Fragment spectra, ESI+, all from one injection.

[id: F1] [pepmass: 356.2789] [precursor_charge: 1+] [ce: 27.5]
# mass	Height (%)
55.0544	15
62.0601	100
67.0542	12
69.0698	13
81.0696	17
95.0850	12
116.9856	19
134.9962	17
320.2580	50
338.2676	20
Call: Peaks explained: 338.2676 C20H36NO3+, 320.2580 C20H34NO2+, 62.0601 C2H8NO+. C20H38NO4+; most likely C20H37NO4 as [M+H]+. No structure assigned. Estimated probability 0.81.

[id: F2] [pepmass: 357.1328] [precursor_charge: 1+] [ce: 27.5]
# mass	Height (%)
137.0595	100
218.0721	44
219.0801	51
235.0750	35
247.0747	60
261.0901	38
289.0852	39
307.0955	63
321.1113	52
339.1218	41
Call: Ion formula C20H21O6+; adduct and structure open. Estimated probability 1.00.

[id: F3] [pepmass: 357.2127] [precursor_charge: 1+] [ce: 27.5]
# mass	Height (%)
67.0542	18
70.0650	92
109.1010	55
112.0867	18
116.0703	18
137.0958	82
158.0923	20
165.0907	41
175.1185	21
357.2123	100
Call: C16H29N4O5+; most likely C16H28N4O5 as [M+H]+. No structure assigned. Estimated probability 0.95.

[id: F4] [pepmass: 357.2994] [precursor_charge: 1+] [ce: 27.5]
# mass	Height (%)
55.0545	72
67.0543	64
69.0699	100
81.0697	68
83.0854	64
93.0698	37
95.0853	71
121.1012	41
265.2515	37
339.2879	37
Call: [M+H]+ of MG 18:1, C21H40O4. Estimated probability 0.95.

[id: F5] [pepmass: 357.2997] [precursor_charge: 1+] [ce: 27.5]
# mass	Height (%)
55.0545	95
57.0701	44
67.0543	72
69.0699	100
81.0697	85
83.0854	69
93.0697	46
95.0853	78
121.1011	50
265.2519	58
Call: C21H40O4, seen as [M+H]+: MG 18:1. The chain is known only by its carbons and double bonds.

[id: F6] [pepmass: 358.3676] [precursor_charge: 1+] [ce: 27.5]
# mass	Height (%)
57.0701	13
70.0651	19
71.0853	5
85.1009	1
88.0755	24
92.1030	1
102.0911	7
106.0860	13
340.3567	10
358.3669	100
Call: Ion formula C22H48NO2+; adduct and structure open. Estimated probability 1.00.

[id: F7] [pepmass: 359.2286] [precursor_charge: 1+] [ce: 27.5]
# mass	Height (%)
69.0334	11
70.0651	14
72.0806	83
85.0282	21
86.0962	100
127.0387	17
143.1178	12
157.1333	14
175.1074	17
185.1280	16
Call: C16H31N4O5+; most likely C16H30N4O5 as [M+H]+. No structure assigned. Estimated probability 0.92.

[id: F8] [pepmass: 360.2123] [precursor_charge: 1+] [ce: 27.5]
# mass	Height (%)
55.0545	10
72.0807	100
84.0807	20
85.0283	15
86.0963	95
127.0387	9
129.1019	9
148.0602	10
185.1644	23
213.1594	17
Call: Fragment formulas: 185.1644 C10H21N2O+, 86.0963 C5H12N+, 72.0807 C4H10N+. C16H30N3O6+; most likely C16H29N3O6 as [M+H]+. No structure assigned. Estimated probability 0.95.
Candidates for C16H29N3O6 [M+H]+, with the chance of each: Ile-Val-Glu, CCC(C)C(N)C(=O)NC(C(=O)NC(CCC(=O)O)C(=O)O)C(C)C (48%); Leu-Val-Glu, CC(C)CC(N)C(=O)NC(C(=O)NC(CCC(=O)O)C(=O)O)C(C)C (6%); Val-Ile-Glu, CCC(C)C(NC(=O)C(N)C(C)C)C(=O)NC(CCC(=O)O)C(=O)O (4%); something else (42%)

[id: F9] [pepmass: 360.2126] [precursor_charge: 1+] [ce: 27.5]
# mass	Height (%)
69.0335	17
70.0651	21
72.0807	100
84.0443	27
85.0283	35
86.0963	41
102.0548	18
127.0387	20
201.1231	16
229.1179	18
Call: Fragments: 127.0387 C6H7O3+, 86.0963 C5H12N+, 85.0283 C4H5O2+, 84.0443 C4H6NO+, 72.0807 C4H10N+, 70.0651 C4H8N+. C16H30N3O6+; most likely C16H29N3O6 as [M+H]+. No structure assigned. Estimated probability 0.94.
Candidates for C16H29N3O6 [M+H]+, with the chance of each: Val-Glu-Ile, CCC(C)C(NC(=O)C(CCC(=O)O)NC(=O)C(N)C(C)C)C(=O)O (6%); Val-Glu-Leu, CC(C)CC(NC(=O)C(CCC(=O)O)NC(=O)C(N)C(C)C)C(=O)O (6%); something else (88%)

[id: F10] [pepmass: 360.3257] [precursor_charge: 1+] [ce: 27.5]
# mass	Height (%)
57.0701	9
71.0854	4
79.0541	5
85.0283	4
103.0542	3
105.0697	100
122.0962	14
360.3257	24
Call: Main product ions: 122.0962 C8H12N+, 105.0697 C8H9+, 79.0541 C6H7+, 71.0854 C5H11+, 57.0701 C4H9+. C24H42NO+; most likely C24H41NO as [M+H]+. No structure assigned. Estimated probability 0.96.
Candidates for C24H41NO [M+H]+, with the chance of each: C16 0 N-Acyl 2-phenylethylamine, CCCCCCCCCCCCCCCC(=O)NCCc1ccccc1 (30%); something else (70%)

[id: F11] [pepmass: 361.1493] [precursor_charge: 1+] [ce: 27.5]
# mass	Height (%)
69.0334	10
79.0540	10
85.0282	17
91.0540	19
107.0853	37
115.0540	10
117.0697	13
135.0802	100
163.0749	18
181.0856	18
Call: Peaks explained: 163.0749 C10H11O2+, 135.0802 C9H11O+, 107.0853 C8H11+, 91.0540 C7H7+. C16H25O9+; most likely C16H24O9 as [M+H]+. No structure assigned. Estimated probability 0.96.

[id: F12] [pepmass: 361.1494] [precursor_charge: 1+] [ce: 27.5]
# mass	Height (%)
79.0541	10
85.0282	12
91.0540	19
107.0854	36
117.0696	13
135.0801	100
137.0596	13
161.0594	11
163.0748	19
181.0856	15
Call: C16H25O9+; most likely C16H24O9 as [M+H]+. No structure assigned. Estimated probability 0.96.

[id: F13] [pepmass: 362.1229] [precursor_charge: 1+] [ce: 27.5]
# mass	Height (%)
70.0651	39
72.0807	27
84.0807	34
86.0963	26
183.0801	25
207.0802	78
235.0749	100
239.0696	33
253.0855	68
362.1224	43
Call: Ion formula C18H20NO7+; adduct and structure open. Estimated probability 1.00.

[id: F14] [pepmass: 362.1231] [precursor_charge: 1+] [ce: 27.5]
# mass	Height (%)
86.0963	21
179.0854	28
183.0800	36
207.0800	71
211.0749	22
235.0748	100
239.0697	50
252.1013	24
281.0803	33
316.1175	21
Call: Main product ions: 281.0803 C17H13O4+, 239.0697 C15H11O3+, 235.0748 C16H11O2+, 207.0800 C15H11O+, 183.0800 C13H11O+, 179.0854 C14H11+. Ion formula C18H20NO7+; adduct and structure open. Estimated probability 1.00.

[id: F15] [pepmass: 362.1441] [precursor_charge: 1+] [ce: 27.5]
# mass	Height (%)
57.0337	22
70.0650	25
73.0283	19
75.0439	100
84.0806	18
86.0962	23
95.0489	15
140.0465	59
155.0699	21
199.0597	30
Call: Ion formula C15H24NO9+; adduct and structure open. Estimated probability 1.00.

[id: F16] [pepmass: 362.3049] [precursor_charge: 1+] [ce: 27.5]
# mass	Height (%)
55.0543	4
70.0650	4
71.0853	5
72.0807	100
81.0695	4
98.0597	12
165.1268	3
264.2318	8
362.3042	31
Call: Ion formula C23H40NO2+; adduct and structure open. Estimated probability 0.98.

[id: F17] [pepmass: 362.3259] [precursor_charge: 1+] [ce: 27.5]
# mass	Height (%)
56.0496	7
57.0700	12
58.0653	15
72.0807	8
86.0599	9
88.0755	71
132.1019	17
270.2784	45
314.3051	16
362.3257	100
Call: Assigned ions: 314.3051 C19H40NO2+, 270.2784 C17H36NO+, 132.1019 C6H14NO2+, 88.0755 C4H10NO+, 58.0653 C3H8N+, 57.0700 C4H9+. Ion formula C20H44NO4+; adduct and structure open. Likely class: Organonitrogen compounds. Estimated probability 0.97.

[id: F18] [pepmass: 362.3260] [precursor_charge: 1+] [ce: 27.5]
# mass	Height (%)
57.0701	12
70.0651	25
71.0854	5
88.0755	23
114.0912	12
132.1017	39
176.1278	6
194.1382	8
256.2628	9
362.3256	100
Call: C20H44NO4+; most likely C20H44NO4 as [M]+. No structure assigned. Estimated probability 0.95.
Candidates for C20H44NO4 [M]+, with the chance of each: CCCCCCCCCCCC[N+](CCO)(CCO)CCOCCO (in silico) (19%); something else (81%)

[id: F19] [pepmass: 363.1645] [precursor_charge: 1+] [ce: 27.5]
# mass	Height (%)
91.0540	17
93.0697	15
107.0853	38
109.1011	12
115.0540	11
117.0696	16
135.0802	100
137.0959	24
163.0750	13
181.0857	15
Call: Main product ions: 137.0959 C9H13O+, 135.0802 C9H11O+, 107.0853 C8H11+, 91.0540 C7H7+. C16H27O9+; most likely C16H26O9 as [M+H]+. No structure assigned. Estimated probability 0.91.

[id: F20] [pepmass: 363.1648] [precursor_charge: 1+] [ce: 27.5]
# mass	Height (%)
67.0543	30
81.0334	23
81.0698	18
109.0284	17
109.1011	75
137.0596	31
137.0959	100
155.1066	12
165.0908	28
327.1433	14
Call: C16H27O9+; most likely C16H26O9 as [M+H]+. No structure assigned. Estimated probability 0.91.

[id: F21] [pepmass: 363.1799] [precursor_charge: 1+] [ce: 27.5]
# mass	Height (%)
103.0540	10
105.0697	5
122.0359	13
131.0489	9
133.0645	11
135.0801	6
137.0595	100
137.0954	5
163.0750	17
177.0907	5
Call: C20H26O6, [M+H]+: Secoisolariciresinol or an isomer (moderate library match). COc1cc(CC(CO)C(CO)Cc2ccc(O)c(OC)c2)ccc1O.

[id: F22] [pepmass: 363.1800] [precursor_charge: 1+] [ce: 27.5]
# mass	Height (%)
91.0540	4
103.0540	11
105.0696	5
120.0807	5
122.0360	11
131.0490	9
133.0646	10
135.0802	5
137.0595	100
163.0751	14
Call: Level 3: C20H26O6 | [M+H]+ | Secoisolariciresinol or isomer | C(CO)(Cc1ccc(O)c(OC)c1)C(CO)Cc1ccc(O)c(OC)c1.

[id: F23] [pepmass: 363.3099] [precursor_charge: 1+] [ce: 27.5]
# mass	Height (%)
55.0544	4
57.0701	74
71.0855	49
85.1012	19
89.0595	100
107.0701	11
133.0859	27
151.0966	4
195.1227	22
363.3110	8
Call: Fragments: 71.0855 C5H11+, 57.0701 C4H9+. C20H42O5, seen as [M+H]+. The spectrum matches 3,6,9,12-Tetraoxatetracosan-1-ol, CCCCCCCCCCCCOCCOCCOCCOCCO (MSI level 2). Chain, branch and double-bond positions are not determined.

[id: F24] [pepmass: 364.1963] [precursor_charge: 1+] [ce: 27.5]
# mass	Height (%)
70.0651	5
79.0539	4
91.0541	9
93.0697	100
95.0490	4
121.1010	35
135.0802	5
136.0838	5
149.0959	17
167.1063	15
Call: Main product ions: 121.1010 C9H13+, 93.0697 C7H9+, 91.0541 C7H7+, 79.0539 C6H7+. Formula C16H26O8, ion [M+NH4]+. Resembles [(2S,3R,4S,5S,6R)-3,4,5-trihydroxy-6-(hydroxymethyl)oxan-2-yl] (2E,6E)-8-hydroxy-2,6-dimethylocta-2,6-dienoate (CC(=CCO)CCC=C(C)C(=O)OC1OC(CO)C(O)C(O)C1O) but not peak for peak; possibly an isomer.

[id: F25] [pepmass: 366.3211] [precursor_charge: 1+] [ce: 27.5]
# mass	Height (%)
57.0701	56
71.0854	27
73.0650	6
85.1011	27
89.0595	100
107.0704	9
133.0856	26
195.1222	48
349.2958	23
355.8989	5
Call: C19H44NO5+; most likely C19H40O5 as [M+NH4]+. No structure assigned. Likely class: Organooxygen compounds. Estimated probability 0.94.
Candidates for C19H40O5 [M+NH4]+, with the chance of each: 2-[2-[2-(2-undecoxyethoxy)ethoxy]ethoxy]ethanol, CCCCCCCCCCCOCCOCCOCCOCCO (49%); something else (51%)

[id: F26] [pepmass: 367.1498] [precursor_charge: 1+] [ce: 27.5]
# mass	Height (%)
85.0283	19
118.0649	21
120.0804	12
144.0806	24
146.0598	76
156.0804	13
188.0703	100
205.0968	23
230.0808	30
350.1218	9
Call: Fragments: 230.0808 C13H12NO3+, 188.0703 C11H10NO2+, 146.0598 C9H8NO+. Ion formula C17H23N2O7+; adduct and structure open. Estimated probability 1.00.

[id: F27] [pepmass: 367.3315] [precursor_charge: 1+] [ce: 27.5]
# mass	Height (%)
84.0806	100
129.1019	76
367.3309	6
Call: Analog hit: Lys-C16:0 | CCCCCCCCCCCCCCCC(=O)NC(CCCCN)C(=O)O | [M+H]+ | delta -18.0106 | -H2O. Ion formula C22H43N2O2+. Most simply water lost: an anhydro form, or an in-source dehydration ion of the same compound, position undetermined. The formula is firmer than the structure.

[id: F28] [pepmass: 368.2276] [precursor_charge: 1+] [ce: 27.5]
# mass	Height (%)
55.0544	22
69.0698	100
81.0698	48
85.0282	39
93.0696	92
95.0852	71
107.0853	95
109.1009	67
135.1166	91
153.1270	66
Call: C16H34NO8+; most likely C16H30O8 as [M+NH4]+. No structure assigned. Estimated probability 0.96.

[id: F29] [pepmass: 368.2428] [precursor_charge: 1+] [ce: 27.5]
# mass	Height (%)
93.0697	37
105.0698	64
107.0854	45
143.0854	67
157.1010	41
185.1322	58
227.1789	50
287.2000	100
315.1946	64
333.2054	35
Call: Fragments: 315.1946 C20H27O3+, 287.2000 C19H27O2+, 143.0854 C11H11+, 105.0698 C8H9+. C20H34NO5+; most likely C20H30O5 as [M+NH4]+. No structure assigned. Estimated probability 0.99.
Candidates for C20H30O5 [M+NH4]+, with the chance of each: Oryzalic acid A, CC(C)(C(=O)O)C1CCC23CC(CCC2C1(C)CC(=O)O)C1(C)OC31 (8%); Oryzalic acid B, C=C1C2CCC3C(C)(CC(=O)O)C(C(C)(C)C(=O)O)CCC3(C2)C1O (3%); something else (89%)

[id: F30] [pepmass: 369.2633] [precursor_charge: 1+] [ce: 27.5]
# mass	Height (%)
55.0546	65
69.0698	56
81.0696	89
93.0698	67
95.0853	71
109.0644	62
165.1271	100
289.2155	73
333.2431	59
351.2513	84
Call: Level 3: related to the [M+H]+ ion of Protolichesterinic acid, C=C1C(=O)OC(CCCCCCCCCCCCC)C1C(=O)O, with +C2H4O (+44.0262 Da). Likely C21H36O5, observed as [M+H]+. The formula is firmer than the structure.

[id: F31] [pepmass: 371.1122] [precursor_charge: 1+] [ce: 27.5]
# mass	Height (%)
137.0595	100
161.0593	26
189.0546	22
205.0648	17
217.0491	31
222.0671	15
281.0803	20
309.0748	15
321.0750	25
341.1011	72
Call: Fragments: 341.1011 C19H17O6+, 321.0750 C19H13O5+, 217.0491 C12H9O4+, 189.0546 C11H9O3+, 161.0593 C10H9O2+, 137.0595 C8H9O2+. Ion formula C20H19O7+; adduct and structure open. Estimated probability 1.00.

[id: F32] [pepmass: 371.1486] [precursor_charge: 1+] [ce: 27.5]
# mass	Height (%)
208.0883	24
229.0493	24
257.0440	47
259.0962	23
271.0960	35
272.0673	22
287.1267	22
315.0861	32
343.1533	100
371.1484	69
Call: Main product ions: 343.1533 C20H23O5+, 315.0861 C17H15O6+, 271.0960 C16H15O4+, 259.0962 C15H15O4+, 257.0440 C14H9O5+, 229.0493 C13H9O4+. Best ion formula, uncertain: C21H23O6+. Estimated probability 0.88.

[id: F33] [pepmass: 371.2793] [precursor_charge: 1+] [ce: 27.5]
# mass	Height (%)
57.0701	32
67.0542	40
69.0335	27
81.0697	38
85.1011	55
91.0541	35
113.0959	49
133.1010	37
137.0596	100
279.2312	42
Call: Fragments: 137.0596 C8H9O2+, 85.1011 C6H13+. C21H39O5+; most likely C21H38O5 as [M+H]+. No structure assigned. Estimated probability 0.81.

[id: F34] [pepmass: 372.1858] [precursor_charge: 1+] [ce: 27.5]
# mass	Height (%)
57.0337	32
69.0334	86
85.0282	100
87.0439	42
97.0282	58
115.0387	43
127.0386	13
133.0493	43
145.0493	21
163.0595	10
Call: C14H30NO10+; most likely C14H26O10 as [M+NH4]+. No structure assigned. Estimated probability 0.96.
Candidates for C14H26O10 [M+NH4]+, with the chance of each: CCCOC1OC(COC2OCC(O)C(O)C2O)C(O)C(O)C1O (25%); CC(C)OC1OC(COC2OCC(O)C(O)C2O)C(O)C(O)C1O (4%); something else (71%)

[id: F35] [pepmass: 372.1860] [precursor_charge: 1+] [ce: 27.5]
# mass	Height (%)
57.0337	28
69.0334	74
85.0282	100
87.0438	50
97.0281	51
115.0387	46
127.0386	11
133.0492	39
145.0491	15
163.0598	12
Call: C14H30NO10+; most likely C14H26O10 as [M+NH4]+. No structure assigned. Likely class: Organooxygen compounds. Estimated probability 0.96.
Candidates for C14H26O10 [M+NH4]+, with the chance of each: CCCOC1OC(COC2OCC(O)C(O)C2O)C(O)C(O)C1O (25%); CC(C)OC1OC(COC2OCC(O)C(O)C2O)C(O)C(O)C1O (4%); something else (71%)

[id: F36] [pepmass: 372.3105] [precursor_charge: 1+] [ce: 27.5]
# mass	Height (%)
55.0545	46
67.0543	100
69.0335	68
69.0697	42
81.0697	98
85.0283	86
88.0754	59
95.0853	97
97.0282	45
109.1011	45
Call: Ion formula C21H42NO4+; adduct and structure open. Estimated probability 1.00.

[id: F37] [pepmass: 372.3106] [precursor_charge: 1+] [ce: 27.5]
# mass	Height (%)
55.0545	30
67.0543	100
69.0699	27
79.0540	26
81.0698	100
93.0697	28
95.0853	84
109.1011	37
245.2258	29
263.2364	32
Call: Ion formula C21H42NO4+; adduct and structure open. Estimated probability 1.00.

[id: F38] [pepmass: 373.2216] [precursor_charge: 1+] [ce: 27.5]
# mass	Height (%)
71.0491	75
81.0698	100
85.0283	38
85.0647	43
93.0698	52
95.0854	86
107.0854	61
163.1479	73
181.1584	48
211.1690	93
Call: Assigned ions: 211.1690 C13H23O2+, 163.1479 C12H19+, 107.0854 C8H11+, 95.0854 C7H11+, 81.0698 C6H9+, 71.0491 C4H7O+. C19H33O7+; most likely C19H32O7 as [M+H]+. No structure assigned. Estimated probability 0.82.

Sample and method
Organism listed for the study: Manihot esculenta
Acquired on: Q Exactive
Study: Reference metabolome of Manihot esculenta, several tissues, redundant spectra removed
